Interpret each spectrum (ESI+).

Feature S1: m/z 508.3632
60.0812 222 (C3H10N+)
70.0657 117 (C4H8N+)
81.0701 174 (C6H9+)
85.0285 999 (C4H5O2+)
93.0698 130 (C7H9+)
95.0853 254 (C7H11+)
107.0855 127 (C8H11+)
109.1013 238 (C8H13+)
121.1012 172 (C9H13+)
123.0439 578 (C7H7O2+)
126.0219 356
149.0954 118 (C10H13O+)
151.0753 712 (C9H11O2+)
165.0912 164 (C10H13O2+)
191.1063 216 (C12H15O2+)
347.2580 330 (C22H35O3+)
490.4225 182
508.3617 752 (precursor)
Call: Level 3: CAR 22:4;O2 | C29H49NO6 | [M+H]+. Retention time: 4.8 min.

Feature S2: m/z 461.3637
81.0700 573 (C6H9+)
95.0855 999 (C7H11+)
107.0855 645 (C8H11+)
109.1012 680 (C8H13+)
119.0855 560 (C9H11+)
121.1011 619 (C9H13+)
133.1011 548 (C10H13+)
135.1168 557 (C10H15+)
147.1168 481 (C11H15+)
149.0961 675 (C10H13O+)
151.0754 908 (C9H11O2+)
159.1169 639 (C12H15+)
161.1327 566 (C12H17+)
173.1324 576 (C13H17+)
175.1481 531 (C13H19+)
177.1640 915 (C13H21+)
189.1273 646 (C13H17O+)
189.1637 626 (C14H21+)
Call: C29H49O4+; most likely C29H48O4 as [M+H]+. No structure assigned. Retention time: 5.1 min.

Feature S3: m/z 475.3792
81.0700 328 (C6H9+)
95.0855 999 (C7H11+)
107.0855 472 (C8H11+)
109.1012 667 (C8H13+)
111.0805 304 (C7H11O+)
119.0855 330 (C9H11+)
121.1011 436 (C9H13+)
133.1012 314 (C10H13+)
135.1167 587 (C10H15+)
147.1167 318 (C11H15+)
149.1325 396 (C11H17+)
161.1324 347 (C12H17+)
175.1481 440 (C13H19+)
177.1640 272 (C13H21+)
189.1636 297 (C14H21+)
193.1586 300 (C13H21O+)
195.0027 364
433.2325 316
Call: Ion formula C30H51O4+; adduct and structure open. Likely class: Prenol lipids. Retention time: 5.1 min.

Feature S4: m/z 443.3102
81.0701 350 (C6H9+)
85.0285 350 (C4H5O2+)
93.0699 200 (C7H9+)
95.0856 462 (C7H11+)
107.0856 275 (C8H11+)
109.1013 412 (C8H13+)
121.1012 365 (C9H13+)
123.1172 197 (C9H15+)
133.1012 294 (C10H13+)
135.1168 290 (C10H15+)
145.1014 244 (C11H13+)
147.1167 249 (C11H15+)
149.0961 583 (C10H13O+)
151.0754 701 (C9H11O2+)
159.1172 245 (C12H15+)
161.1323 253 (C12H17+)
191.1066 999 (C12H15O2+)
425.3452 322
Call: Ion C23H43N2O6+; neutral C23H42N2O6, RDBE 4; structure open. Retention time: 4.9 min.

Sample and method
Organism: Mus musculus
Acquired on: Q Exactive
Study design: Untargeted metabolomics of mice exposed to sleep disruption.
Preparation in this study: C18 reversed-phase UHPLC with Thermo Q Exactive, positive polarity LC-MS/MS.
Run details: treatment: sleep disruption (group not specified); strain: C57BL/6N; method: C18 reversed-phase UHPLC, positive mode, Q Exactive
Dataset: ONR MouseStudy
Repository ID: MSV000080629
